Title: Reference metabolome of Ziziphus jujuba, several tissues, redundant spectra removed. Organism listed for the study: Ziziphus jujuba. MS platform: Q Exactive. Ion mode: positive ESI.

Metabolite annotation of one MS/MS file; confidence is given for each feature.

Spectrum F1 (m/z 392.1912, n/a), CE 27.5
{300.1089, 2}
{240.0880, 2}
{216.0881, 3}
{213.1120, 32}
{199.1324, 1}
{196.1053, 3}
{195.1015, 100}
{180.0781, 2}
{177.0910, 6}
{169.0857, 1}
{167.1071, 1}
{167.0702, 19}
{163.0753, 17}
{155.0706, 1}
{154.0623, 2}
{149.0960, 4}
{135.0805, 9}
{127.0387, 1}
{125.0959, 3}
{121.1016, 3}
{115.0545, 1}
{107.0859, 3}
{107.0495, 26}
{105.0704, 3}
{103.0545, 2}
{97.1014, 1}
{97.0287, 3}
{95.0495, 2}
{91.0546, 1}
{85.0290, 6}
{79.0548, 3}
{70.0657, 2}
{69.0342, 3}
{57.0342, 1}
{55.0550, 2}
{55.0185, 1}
Ion C17H30NO9+, likely [M+NH4]+ of C17H26O9; structure open.
Ranked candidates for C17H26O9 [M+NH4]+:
Dihydrosyringin, COc1cc(CCCO)cc(OC)c1OC1OC(CO)C(O)C(O)C1O (47%)
other (53%)
Annotated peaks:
213.1120: C11H17O4+ (loss of C6H13NO5)
195.1015: C11H15O3+ (loss of C6H15NO6)
177.0910: C11H13O2+
167.0702: C9H11O3+
163.0753: C10H11O2+
149.0960: C10H13O+
135.0805: C9H11O+
107.0495: C7H7O+
85.0290: C4H5O2+

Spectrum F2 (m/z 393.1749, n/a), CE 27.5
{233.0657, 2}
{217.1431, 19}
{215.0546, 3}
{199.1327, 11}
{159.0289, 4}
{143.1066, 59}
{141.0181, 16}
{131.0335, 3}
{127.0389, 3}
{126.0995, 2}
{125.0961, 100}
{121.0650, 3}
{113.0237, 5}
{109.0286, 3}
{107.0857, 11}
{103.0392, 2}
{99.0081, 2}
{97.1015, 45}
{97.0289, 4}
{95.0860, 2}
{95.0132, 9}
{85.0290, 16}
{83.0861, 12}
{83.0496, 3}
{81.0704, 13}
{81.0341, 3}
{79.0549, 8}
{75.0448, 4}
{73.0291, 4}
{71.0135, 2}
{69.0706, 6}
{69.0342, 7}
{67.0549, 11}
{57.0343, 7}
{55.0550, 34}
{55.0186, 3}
The ion is C17H29O10+.
Annotated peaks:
217.1431: C11H21O4+ (loss of C6H8O6)
199.1327: C11H19O3+ (loss of C6H10O7)
143.1066: C8H15O2+
141.0181: C6H5O4+
125.0961: C8H13O+
113.0237: C5H5O3+
107.0857: C8H11+
97.1015: C7H13+
97.0289: C5H5O2+
95.0132: C5H3O2+
85.0290: C4H5O2+
83.0861: C6H11+
81.0704: C6H9+
79.0549: C6H7+
75.0448: C3H7O2+
73.0291: C3H5O2+
69.0706: C5H9+
69.0342: C4H5O+
67.0549: C5H7+
57.0343: C3H5O+
55.0550: C4H7+

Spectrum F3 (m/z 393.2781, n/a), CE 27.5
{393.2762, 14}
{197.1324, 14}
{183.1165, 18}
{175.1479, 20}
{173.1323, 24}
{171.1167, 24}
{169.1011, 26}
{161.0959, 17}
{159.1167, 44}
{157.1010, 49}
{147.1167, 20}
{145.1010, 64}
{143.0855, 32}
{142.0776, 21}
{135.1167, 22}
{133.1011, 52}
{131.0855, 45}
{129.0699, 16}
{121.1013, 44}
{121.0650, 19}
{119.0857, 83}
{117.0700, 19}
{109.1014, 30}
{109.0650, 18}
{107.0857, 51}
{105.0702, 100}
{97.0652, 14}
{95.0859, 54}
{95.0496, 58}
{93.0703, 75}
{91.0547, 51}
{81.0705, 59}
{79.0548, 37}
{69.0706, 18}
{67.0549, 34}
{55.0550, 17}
The ion is C27H37O2+.
Annotated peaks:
393.2762: C27H37O2+ precursor
197.1324: C15H17+ (loss of C12H20O2)
183.1165: C14H15+
175.1479: C13H19+
173.1323: C13H17+
171.1167: C13H15+
169.1011: C13H13+
161.0959: C11H13O+
159.1167: C12H15+
157.1010: C12H13+
147.1167: C11H15+
145.1010: C11H13+
143.0855: C11H11+
142.0776: C11H10+•
135.1167: C10H15+
133.1011: C10H13+
131.0855: C10H11+
129.0699: C10H9+
121.1013: C9H13+
121.0650: C8H9O+
119.0857: C9H11+
117.0700: C9H9+
109.1014: C8H13+
109.0650: C7H9O+
107.0857: C8H11+
105.0702: C8H9+
97.0652: C6H9O+
95.0859: C7H11+
95.0496: C6H7O+
93.0703: C7H9+
91.0547: C7H7+
81.0705: C6H9+
79.0548: C6H7+
69.0706: C5H9+
67.0549: C5H7+
55.0550: C4H7+

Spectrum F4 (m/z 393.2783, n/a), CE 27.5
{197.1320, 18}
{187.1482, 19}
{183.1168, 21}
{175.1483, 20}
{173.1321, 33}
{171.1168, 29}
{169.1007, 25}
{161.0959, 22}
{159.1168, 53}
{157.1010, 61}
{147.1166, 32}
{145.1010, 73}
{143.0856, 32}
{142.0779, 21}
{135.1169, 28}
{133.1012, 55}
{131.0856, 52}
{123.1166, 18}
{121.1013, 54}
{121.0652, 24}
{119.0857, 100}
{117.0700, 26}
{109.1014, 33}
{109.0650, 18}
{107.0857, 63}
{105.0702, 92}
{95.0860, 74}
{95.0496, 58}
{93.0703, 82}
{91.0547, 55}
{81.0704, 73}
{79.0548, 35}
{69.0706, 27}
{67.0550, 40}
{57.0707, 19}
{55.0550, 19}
The ion is C27H37O2+. Class: Prenol lipids.
Annotated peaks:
197.1320: C15H17+ (loss of C12H20O2)
187.1482: C14H19+
183.1168: C14H15+
175.1483: C13H19+
173.1321: C13H17+
171.1168: C13H15+
169.1007: C13H13+
161.0959: C11H13O+
159.1168: C12H15+
157.1010: C12H13+
147.1166: C11H15+
145.1010: C11H13+
143.0856: C11H11+
142.0779: C11H10+•
135.1169: C10H15+
133.1012: C10H13+
131.0856: C10H11+
123.1166: C9H15+
121.1013: C9H13+
121.0652: C8H9O+
119.0857: C9H11+
117.0700: C9H9+
109.1014: C8H13+
109.0650: C7H9O+
107.0857: C8H11+
105.0702: C8H9+
95.0860: C7H11+
95.0496: C6H7O+
93.0703: C7H9+
91.0547: C7H7+
81.0704: C6H9+
79.0548: C6H7+
69.0706: C5H9+
67.0550: C5H7+
57.0707: C4H9+
55.0550: C4H7+

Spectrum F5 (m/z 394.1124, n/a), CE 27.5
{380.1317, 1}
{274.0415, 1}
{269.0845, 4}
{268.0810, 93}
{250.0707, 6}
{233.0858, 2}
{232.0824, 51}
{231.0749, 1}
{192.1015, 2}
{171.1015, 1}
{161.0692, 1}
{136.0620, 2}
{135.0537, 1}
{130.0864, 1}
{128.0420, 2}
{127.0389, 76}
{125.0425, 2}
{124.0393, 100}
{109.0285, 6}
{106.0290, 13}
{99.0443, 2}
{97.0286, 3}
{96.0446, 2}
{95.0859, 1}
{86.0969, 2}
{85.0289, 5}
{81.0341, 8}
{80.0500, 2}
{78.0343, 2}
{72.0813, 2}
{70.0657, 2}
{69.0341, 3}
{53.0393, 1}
Ion C18H20NO9+, likely [M+H]+ of C18H19NO9; structure open.
Ranked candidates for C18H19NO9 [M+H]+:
Cc1occc(=O)c1OC1OC(COC(=O)c2cccnc2)C(O)C(O)C1O (in silico) (23%)
other (77%)
Annotated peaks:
268.0810: C12H14NO6+ (loss of C6H6O3)
250.0707: C12H12NO5+ (loss of C6H8O4)
232.0824: C9H14NO6+ (loss of C9H6O3)
127.0389: C6H7O3+
124.0393: C6H6NO2+
109.0285: C6H5O2+
106.0290: C6H4NO+
85.0289: C4H5O2+
81.0341: C5H5O+

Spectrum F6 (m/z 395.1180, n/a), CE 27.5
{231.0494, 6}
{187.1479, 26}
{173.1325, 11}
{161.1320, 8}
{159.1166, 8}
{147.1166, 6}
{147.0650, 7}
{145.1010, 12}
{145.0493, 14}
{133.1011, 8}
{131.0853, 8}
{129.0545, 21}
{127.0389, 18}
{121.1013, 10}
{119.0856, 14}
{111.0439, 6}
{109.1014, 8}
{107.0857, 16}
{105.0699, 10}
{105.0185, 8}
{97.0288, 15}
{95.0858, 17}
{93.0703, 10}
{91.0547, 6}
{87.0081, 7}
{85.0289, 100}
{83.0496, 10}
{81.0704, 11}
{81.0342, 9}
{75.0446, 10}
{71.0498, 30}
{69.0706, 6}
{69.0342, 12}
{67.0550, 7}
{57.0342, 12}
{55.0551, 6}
Ion formula probably C15H23O12+.
Annotated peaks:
231.0494: C9H11O7+ (loss of C6H12O5)
161.1320: C12H17+
159.1166: C12H15+
147.1166: C11H15+
147.0650: C6H11O4+
145.1010: C11H13+
145.0493: C6H9O4+
133.1011: C10H13+
131.0853: C10H11+
129.0545: C6H9O3+
127.0389: C6H7O3+
121.1013: C9H13+
119.0856: C9H11+
111.0439: C6H7O2+
109.1014: C8H13+
107.0857: C8H11+
105.0699: C8H9+
105.0185: C3H5O4+
97.0288: C5H5O2+
95.0858: C7H11+
93.0703: C7H9+
91.0547: C7H7+
87.0081: C3H3O3+
85.0289: C4H5O2+
83.0496: C5H7O+
81.0704: C6H9+
81.0342: C5H5O+
75.0446: C3H7O2+
71.0498: C4H7O+
69.0706: C5H9+
69.0342: C4H5O+
67.0550: C5H7+
57.0342: C3H5O+
55.0551: C4H7+

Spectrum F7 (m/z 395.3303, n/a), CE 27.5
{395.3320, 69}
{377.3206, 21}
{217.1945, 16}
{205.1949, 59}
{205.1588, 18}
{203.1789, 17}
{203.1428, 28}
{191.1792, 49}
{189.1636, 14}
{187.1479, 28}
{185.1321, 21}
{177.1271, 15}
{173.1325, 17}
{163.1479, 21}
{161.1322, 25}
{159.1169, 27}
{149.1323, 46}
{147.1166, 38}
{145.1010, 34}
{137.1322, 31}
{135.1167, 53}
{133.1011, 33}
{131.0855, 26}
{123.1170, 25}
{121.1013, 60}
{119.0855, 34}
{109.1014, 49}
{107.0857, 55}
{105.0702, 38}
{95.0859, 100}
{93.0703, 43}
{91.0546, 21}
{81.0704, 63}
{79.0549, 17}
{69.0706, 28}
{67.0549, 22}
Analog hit: Allobetulin | CC1(C)CCC23CCC4(C)C(CCC5C6(C)CCC(O)C(C)(C)C6CCC54C)C2C1OC3 | [M+H-H2O]+ | delta -30.0470 | -C2H6. That gives C28H43O+.
Annotated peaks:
395.3320: C28H43O+ precursor
377.3206: C28H41+ (loss of H2O)
217.1945: C16H25+ (loss of C12H18O)
205.1949: C15H25+ (loss of C13H18O)
205.1588: C14H21O+ (loss of C14H22)
203.1789: C15H23+ (loss of C13H20O)
203.1428: C14H19O+ (loss of C14H24)
191.1792: C14H23+
189.1636: C14H21+
187.1479: C14H19+
185.1321: C14H17+
173.1325: C13H17+
163.1479: C12H19+
161.1322: C12H17+
159.1169: C12H15+
149.1323: C11H17+
147.1166: C11H15+
145.1010: C11H13+
137.1322: C10H17+
135.1167: C10H15+
133.1011: C10H13+
131.0855: C10H11+
123.1170: C9H15+
121.1013: C9H13+
119.0855: C9H11+
109.1014: C8H13+
107.0857: C8H11+
105.0702: C8H9+
95.0859: C7H11+
93.0703: C7H9+
91.0546: C7H7+
81.0704: C6H9+
79.0549: C6H7+
69.0706: C5H9+
67.0549: C5H7+

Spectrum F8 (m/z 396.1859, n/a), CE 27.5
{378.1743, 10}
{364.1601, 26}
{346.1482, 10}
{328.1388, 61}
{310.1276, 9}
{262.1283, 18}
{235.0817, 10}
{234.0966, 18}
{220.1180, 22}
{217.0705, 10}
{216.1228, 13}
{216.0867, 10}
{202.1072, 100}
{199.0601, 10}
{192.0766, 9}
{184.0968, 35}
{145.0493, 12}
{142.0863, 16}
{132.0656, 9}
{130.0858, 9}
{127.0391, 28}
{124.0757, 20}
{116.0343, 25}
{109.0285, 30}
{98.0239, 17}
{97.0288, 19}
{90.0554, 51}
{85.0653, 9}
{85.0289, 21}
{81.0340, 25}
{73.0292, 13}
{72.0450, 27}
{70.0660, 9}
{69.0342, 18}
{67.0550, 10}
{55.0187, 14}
The ion is C16H30NO10+.
Annotated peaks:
364.1601: C15H26NO9+ (loss of CH4O)
328.1388: C15H22NO7+ (loss of CH8O3)
262.1283: C11H20NO6+ (loss of C5H10O4)
235.0817: C9H15O7+ (loss of C7H15NO3)
234.0966: C9H16NO6+ (loss of C7H14O4)
220.1180: C9H18NO5+ (loss of C7H12O5)
217.0705: C9H13O6+ (loss of C7H17NO4)
216.1228: C10H18NO4+ (loss of C6H12O6)
216.0867: C9H14NO5+ (loss of C7H16O5)
202.1072: C9H16NO4+ (loss of C7H14O6)
199.0601: C9H11O5+ (loss of C7H19NO5)
184.0968: C9H14NO3+
145.0493: C6H9O4+
142.0863: C7H12NO2+
132.0656: C5H10NO3+
130.0858: C6H12NO2+
127.0391: C6H7O3+
124.0757: C7H10NO+
116.0343: C4H6NO3+
109.0285: C6H5O2+
98.0239: C4H4NO2+
97.0288: C5H5O2+
90.0554: C3H8NO2+
85.0653: C5H9O+
85.0289: C4H5O2+
81.0340: C5H5O+
73.0292: C3H5O2+
72.0450: C3H6NO+
70.0660: C4H8N+
69.0342: C4H5O+
67.0550: C5H7+
55.0187: C3H3O+

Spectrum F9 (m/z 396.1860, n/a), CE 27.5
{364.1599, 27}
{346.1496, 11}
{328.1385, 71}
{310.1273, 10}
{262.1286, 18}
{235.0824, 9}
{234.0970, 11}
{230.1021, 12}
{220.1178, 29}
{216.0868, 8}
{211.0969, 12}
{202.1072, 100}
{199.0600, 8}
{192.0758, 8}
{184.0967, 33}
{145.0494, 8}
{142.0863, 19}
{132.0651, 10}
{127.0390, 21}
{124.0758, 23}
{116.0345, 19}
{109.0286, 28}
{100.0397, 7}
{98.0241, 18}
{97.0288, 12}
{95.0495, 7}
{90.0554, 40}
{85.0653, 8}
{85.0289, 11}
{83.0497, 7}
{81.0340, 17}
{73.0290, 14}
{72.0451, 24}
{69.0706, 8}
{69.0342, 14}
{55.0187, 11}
Ion C16H30NO10+, likely [M+H]+ of C16H29NO10; structure open.
Ranked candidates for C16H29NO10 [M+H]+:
COC1OC(COC(=O)CCNC(=O)C(O)C(C)(C)CO)C(O)C(O)C1O (in silico) (18%)
other (82%)
Annotated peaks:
364.1599: C15H26NO9+ (loss of CH4O)
346.1496: C15H24NO8+ (loss of CH6O2)
328.1385: C15H22NO7+ (loss of CH8O3)
262.1286: C11H20NO6+ (loss of C5H10O4)
235.0824: C9H15O7+ (loss of C7H15NO3)
234.0970: C9H16NO6+ (loss of C7H14O4)
230.1021: C10H16NO5+ (loss of C6H14O5)
220.1178: C9H18NO5+ (loss of C7H12O5)
216.0868: C9H14NO5+ (loss of C7H16O5)
211.0969: C11H15O4+ (loss of C5H15NO6)
202.1072: C9H16NO4+ (loss of C7H14O6)
199.0600: C9H11O5+ (loss of C7H19NO5)
184.0967: C9H14NO3+
145.0494: C6H9O4+
142.0863: C7H12NO2+
132.0651: C5H10NO3+
127.0390: C6H7O3+
124.0758: C7H10NO+
116.0345: C4H6NO3+
109.0286: C6H5O2+
100.0397: C4H6NO2+
98.0241: C4H4NO2+
97.0288: C5H5O2+
95.0495: C6H7O+
90.0554: C3H8NO2+
85.0653: C5H9O+
85.0289: C4H5O2+
83.0497: C5H7O+
81.0340: C5H5O+
73.0290: C3H5O2+
72.0451: C3H6NO+
69.0706: C5H9+
69.0342: C4H5O+
55.0187: C3H3O+

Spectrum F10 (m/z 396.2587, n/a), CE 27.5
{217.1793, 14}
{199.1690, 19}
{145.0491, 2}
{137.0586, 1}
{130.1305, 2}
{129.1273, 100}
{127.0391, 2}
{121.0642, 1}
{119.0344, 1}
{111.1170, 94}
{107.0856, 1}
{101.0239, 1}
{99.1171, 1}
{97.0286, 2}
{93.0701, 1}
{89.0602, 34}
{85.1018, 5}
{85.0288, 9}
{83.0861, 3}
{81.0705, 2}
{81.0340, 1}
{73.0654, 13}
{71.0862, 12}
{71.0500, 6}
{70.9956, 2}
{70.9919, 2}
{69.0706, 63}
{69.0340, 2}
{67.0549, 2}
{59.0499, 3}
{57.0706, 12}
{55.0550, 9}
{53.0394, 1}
Ion C18H38NO8+, likely [M+NH4]+ of C18H34O8; structure open.
Annotated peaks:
217.1793: C12H25O3+ (loss of C6H13NO5)
199.1690: C12H23O2+ (loss of C6H15NO6)
129.1273: C8H17O+
111.1170: C8H15+
89.0602: C4H9O2+
85.1018: C6H13+
85.0288: C4H5O2+
73.0654: C4H9O+
71.0862: C5H11+
71.0500: C4H7O+
69.0706: C5H9+
57.0706: C4H9+
55.0550: C4H7+

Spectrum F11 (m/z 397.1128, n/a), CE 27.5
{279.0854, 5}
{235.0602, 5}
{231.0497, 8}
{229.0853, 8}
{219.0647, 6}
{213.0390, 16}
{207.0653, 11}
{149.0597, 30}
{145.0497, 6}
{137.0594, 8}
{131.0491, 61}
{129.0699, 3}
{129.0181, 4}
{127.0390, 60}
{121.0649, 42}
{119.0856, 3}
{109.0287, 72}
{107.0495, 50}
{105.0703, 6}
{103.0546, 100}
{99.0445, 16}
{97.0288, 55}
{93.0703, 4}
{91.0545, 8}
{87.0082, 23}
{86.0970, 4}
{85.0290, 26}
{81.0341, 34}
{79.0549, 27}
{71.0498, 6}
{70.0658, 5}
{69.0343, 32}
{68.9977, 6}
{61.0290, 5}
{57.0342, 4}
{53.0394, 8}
Ion C18H21O10+, likely [M+H]+ of C18H20O10; structure open.
Annotated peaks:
235.0602: C12H11O5+ (loss of C6H10O5)
231.0497: C9H11O7+ (loss of C9H10O3)
229.0853: C14H13O3+ (loss of C4H8O7)
219.0647: C12H11O4+ (loss of C6H10O6)
213.0390: C9H9O6+ (loss of C9H12O4)
207.0653: C11H11O4+ (loss of C7H10O6)
149.0597: C9H9O2+
145.0497: C6H9O4+
137.0594: C8H9O2+
131.0491: C9H7O+
127.0390: C6H7O3+
121.0649: C8H9O+
109.0287: C6H5O2+
107.0495: C7H7O+
105.0703: C8H9+
103.0546: C8H7+
99.0445: C5H7O2+
97.0288: C5H5O2+
91.0545: C7H7+
87.0082: C3H3O3+
85.0290: C4H5O2+
81.0341: C5H5O+
79.0549: C6H7+
71.0498: C4H7O+
69.0343: C4H5O+
68.9977: C3HO2+
61.0290: C2H5O2+
57.0342: C3H5O+
53.0394: C4H5+

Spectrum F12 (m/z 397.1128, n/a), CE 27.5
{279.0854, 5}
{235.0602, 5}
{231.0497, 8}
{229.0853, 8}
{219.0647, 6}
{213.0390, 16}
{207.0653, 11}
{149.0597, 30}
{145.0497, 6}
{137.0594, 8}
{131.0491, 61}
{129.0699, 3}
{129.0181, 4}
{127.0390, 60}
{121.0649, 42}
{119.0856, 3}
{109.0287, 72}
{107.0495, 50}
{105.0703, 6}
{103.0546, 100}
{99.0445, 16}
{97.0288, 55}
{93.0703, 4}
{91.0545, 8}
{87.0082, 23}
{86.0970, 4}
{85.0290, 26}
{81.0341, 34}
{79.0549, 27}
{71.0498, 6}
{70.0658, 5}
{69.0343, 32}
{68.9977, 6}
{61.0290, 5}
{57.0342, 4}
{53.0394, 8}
Ion C18H21O10+, likely [M+H]+ of C18H20O10; structure open.
Annotated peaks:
235.0602: C12H11O5+ (loss of C6H10O5)
231.0497: C9H11O7+ (loss of C9H10O3)
229.0853: C14H13O3+ (loss of C4H8O7)
219.0647: C12H11O4+ (loss of C6H10O6)
213.0390: C9H9O6+ (loss of C9H12O4)
207.0653: C11H11O4+ (loss of C7H10O6)
149.0597: C9H9O2+
145.0497: C6H9O4+
137.0594: C8H9O2+
131.0491: C9H7O+
127.0390: C6H7O3+
121.0649: C8H9O+
109.0287: C6H5O2+
107.0495: C7H7O+
105.0703: C8H9+
103.0546: C8H7+
99.0445: C5H7O2+
97.0288: C5H5O2+
91.0545: C7H7+
87.0082: C3H3O3+
85.0290: C4H5O2+
81.0341: C5H5O+
79.0549: C6H7+
71.0498: C4H7O+
69.0343: C4H5O+
68.9977: C3HO2+
61.0290: C2H5O2+
57.0342: C3H5O+
53.0394: C4H5+

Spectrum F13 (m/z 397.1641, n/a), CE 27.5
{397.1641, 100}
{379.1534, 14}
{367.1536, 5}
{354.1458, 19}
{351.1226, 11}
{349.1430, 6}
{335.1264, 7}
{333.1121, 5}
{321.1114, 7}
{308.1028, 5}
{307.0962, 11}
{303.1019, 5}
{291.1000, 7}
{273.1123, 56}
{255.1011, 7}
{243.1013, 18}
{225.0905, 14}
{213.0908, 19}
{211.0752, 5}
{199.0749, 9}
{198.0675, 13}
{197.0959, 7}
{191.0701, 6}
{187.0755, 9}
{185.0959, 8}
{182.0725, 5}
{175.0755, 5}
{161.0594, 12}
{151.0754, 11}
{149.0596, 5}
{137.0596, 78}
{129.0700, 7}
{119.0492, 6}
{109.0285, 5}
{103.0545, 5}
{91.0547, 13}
The ion is C23H25O6+.
Annotated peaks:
397.1641: C23H25O6+ precursor
379.1534: C23H23O5+ (loss of H2O)
367.1536: C22H23O5+ (loss of CH2O)
354.1458: C21H22O5+•
351.1226: C21H19O5+ (loss of C2H6O)
349.1430: C22H21O4+ (loss of CH4O2)
333.1121: C21H17O4+ (loss of C2H8O2)
307.0962: C19H15O4+ (loss of C4H10O2)
303.1019: C20H15O3+ (loss of C3H10O3)
273.1123: C16H17O4+ (loss of C7H8O2)
255.1011: C16H15O3+ (loss of C7H10O3)
243.1013: C15H15O3+ (loss of C8H10O3)
225.0905: C15H13O2+ (loss of C8H12O4)
213.0908: C14H13O2+ (loss of C9H12O4)
211.0752: C14H11O2+ (loss of C9H14O4)
199.0749: C13H11O2+ (loss of C10H14O4)
198.0675: C13H10O2+•
197.0959: C14H13O+
191.0701: C11H11O3+
187.0755: C12H11O2+
185.0959: C13H13O+
175.0755: C11H11O2+
161.0594: C10H9O2+
151.0754: C9H11O2+
149.0596: C9H9O2+
137.0596: C8H9O2+
129.0700: C10H9+
119.0492: C8H7O+
109.0285: C6H5O2+
103.0545: C8H7+
91.0547: C7H7+

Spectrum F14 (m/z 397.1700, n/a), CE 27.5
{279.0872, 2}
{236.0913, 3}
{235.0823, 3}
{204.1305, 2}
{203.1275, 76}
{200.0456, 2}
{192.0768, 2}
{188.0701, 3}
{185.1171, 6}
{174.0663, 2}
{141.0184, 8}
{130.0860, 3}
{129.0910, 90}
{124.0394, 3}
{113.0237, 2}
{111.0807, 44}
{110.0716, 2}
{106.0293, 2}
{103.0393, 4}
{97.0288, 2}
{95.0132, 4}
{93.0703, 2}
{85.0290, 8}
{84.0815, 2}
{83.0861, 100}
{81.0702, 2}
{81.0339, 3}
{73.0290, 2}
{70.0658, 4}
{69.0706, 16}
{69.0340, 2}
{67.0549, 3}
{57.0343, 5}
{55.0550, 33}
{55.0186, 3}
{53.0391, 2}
Ion C16H29O11+, likely [M+H]+ of C16H28O11; structure open. Class: Fatty Acyls.
Annotated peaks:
203.1275: C10H19O4+ (loss of C6H10O7)
185.1171: C10H17O3+
141.0184: C6H5O4+
129.0910: C7H13O2+
111.0807: C7H11O+
103.0393: C4H7O3+
85.0290: C4H5O2+
83.0861: C6H11+
69.0706: C5H9+
57.0343: C3H5O+
55.0550: C4H7+

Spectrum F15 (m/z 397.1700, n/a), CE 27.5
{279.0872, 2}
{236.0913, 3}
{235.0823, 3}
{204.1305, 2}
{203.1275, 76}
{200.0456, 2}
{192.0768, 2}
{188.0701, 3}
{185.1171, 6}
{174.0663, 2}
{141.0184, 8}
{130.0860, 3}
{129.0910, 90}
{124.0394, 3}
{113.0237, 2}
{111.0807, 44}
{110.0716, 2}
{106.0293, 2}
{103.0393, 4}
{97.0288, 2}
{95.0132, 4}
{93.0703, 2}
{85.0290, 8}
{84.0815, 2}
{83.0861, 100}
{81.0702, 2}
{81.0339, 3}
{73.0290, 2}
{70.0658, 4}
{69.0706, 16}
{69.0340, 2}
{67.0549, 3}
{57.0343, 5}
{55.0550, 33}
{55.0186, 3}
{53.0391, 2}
Ion C16H29O11+, likely [M+H]+ of C16H28O11; structure open.
Annotated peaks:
203.1275: C10H19O4+ (loss of C6H10O7)
185.1171: C10H17O3+
141.0184: C6H5O4+
129.0910: C7H13O2+
111.0807: C7H11O+
103.0393: C4H7O3+
85.0290: C4H5O2+
83.0861: C6H11+
69.0706: C5H9+
57.0343: C3H5O+
55.0550: C4H7+

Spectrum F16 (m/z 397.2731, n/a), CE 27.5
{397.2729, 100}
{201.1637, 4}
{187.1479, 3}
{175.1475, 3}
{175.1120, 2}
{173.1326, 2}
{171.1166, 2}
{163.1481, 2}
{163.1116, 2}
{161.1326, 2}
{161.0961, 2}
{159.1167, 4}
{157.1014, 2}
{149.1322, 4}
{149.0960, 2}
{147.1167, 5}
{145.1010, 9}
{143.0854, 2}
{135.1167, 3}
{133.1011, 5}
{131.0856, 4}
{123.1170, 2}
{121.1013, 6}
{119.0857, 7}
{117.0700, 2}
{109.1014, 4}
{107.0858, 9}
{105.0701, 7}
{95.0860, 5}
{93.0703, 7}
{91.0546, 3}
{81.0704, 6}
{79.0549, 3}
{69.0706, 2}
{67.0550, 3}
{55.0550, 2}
The ion is C26H37O3+.
Annotated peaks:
397.2729: C26H37O3+ precursor
201.1637: C15H21+ (loss of C11H16O3)
187.1479: C14H19+
175.1475: C13H19+
175.1120: C12H15O+
173.1326: C13H17+
171.1166: C13H15+
163.1481: C12H19+
163.1116: C11H15O+
161.1326: C12H17+
161.0961: C11H13O+
159.1167: C12H15+
157.1014: C12H13+
149.1322: C11H17+
149.0960: C10H13O+
147.1167: C11H15+
145.1010: C11H13+
143.0854: C11H11+
135.1167: C10H15+
133.1011: C10H13+
131.0856: C10H11+
123.1170: C9H15+
121.1013: C9H13+
119.0857: C9H11+
117.0700: C9H9+
109.1014: C8H13+
107.0858: C8H11+
105.0701: C8H9+
95.0860: C7H11+
93.0703: C7H9+
91.0546: C7H7+
81.0704: C6H9+
79.0549: C6H7+
69.0706: C5H9+
67.0550: C5H7+
55.0550: C4H7+

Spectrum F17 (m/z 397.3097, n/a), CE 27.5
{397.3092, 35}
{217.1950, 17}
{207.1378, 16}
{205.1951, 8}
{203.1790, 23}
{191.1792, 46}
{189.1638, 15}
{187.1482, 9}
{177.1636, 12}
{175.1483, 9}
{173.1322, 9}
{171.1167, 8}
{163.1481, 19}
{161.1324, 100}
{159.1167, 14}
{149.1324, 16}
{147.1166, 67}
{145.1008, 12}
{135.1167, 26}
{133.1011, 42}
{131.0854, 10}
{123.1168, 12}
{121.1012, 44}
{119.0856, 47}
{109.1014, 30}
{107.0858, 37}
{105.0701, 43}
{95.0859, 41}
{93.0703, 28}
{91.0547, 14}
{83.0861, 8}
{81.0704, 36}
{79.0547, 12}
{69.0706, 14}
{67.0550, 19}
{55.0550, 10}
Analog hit: Ursolic acid | CC1CCC2(C(=O)O)CCC3(C)C(=CCC4C5(C)CCC(O)C(C)(C)C5CCC43C)C2C1C | [M+H-H2O]+ | delta -42.0470 | -C3H6. That gives C27H41O2+.
Annotated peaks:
397.3092: C27H41O2+ precursor
217.1950: C16H25+ (loss of C11H16O2)
207.1378: C13H19O2+ (loss of C14H22)
205.1951: C15H25+ (loss of C12H16O2)
203.1790: C15H23+ (loss of C12H18O2)
191.1792: C14H23+
189.1638: C14H21+
187.1482: C14H19+
177.1636: C13H21+
175.1483: C13H19+
173.1322: C13H17+
163.1481: C12H19+
161.1324: C12H17+
159.1167: C12H15+
149.1324: C11H17+
147.1166: C11H15+
145.1008: C11H13+
135.1167: C10H15+
133.1011: C10H13+
131.0854: C10H11+
123.1168: C9H15+
121.1012: C9H13+
119.0856: C9H11+
109.1014: C8H13+
107.0858: C8H11+
105.0701: C8H9+
95.0859: C7H11+
93.0703: C7H9+
91.0547: C7H7+
83.0861: C6H11+
81.0704: C6H9+
79.0547: C6H7+
69.0706: C5H9+
67.0550: C5H7+
55.0550: C4H7+

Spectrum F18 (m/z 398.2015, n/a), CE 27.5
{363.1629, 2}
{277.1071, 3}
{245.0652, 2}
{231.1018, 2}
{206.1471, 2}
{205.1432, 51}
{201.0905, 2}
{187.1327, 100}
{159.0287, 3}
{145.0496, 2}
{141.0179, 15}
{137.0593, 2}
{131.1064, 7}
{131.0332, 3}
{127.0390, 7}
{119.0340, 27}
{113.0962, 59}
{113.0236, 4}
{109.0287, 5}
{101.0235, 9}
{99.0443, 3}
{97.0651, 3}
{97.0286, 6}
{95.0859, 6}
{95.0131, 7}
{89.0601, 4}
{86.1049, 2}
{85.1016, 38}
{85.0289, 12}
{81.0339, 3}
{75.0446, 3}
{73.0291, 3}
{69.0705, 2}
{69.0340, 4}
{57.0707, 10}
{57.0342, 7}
Ion C16H32NO10+, likely [M+NH4]+ of C16H28O10; structure open. Class: Fatty Acyls.
Annotated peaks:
205.1432: C10H21O4+ (loss of C6H11NO6)
187.1327: C10H19O3+
141.0179: C6H5O4+
131.1064: C7H15O2+
127.0390: C6H7O3+
119.0340: C4H7O4+
113.0962: C7H13O+
113.0236: C5H5O3+
109.0287: C6H5O2+
101.0235: C4H5O3+
97.0286: C5H5O2+
95.0859: C7H11+
95.0131: C5H3O2+
89.0601: C4H9O2+
85.1016: C6H13+
85.0289: C4H5O2+
69.0340: C4H5O+
57.0707: C4H9+
57.0342: C3H5O+
